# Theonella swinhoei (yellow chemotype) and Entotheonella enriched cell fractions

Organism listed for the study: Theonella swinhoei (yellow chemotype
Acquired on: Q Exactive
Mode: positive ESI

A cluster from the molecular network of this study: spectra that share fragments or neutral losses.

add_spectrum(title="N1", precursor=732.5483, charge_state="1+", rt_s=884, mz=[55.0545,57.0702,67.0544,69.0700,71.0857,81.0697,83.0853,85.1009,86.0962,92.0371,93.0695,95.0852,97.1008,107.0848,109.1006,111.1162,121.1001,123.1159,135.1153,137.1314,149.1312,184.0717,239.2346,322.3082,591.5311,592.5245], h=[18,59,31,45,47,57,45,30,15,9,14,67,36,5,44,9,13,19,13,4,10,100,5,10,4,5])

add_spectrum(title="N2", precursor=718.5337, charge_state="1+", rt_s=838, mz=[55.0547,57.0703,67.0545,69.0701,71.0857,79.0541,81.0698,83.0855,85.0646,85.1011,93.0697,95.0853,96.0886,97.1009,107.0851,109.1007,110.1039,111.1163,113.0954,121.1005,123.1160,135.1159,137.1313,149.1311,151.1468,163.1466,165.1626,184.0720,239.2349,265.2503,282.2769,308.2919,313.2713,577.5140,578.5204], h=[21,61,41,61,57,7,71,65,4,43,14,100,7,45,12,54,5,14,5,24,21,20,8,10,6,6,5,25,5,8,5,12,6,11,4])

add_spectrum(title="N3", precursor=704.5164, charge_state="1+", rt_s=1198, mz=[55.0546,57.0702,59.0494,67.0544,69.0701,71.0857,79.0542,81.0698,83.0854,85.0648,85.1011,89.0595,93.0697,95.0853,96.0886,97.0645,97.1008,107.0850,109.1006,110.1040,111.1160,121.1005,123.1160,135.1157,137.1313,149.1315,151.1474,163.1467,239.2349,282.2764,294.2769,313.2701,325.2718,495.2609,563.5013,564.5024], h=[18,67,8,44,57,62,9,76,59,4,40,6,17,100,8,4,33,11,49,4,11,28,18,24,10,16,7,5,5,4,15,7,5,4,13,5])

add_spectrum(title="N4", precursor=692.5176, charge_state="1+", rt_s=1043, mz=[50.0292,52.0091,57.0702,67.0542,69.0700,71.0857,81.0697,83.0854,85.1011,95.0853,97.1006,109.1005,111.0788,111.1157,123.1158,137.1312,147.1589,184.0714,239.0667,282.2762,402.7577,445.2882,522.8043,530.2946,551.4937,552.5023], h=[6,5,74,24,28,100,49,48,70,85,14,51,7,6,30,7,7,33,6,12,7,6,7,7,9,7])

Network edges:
N2 vs N3: delta m/z 14.0173, +CH2
N1 vs N2: delta m/z 14.0146, +CH2
N1 vs N4: delta m/z 40.0308, +C3H4

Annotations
N3: Likely formula C38H74NO8P ([M+H]+, ion C38H75NO8P+). Likely class: Glycerophospholipids.
N2: Ion formula C39H77NO8P+; adduct and structure open. Likely class: Glycerophospholipids.
N1: Main product ions: 184.0717 C5H15NO4P+, 95.0852 C7H11+. [M+H]+ of PC 32:1, C40H78NO8P (rule-based lipid annotation).
N4: Ion formula C37H75NO8P+; adduct and structure open. Likely class: Glycerophospholipids.
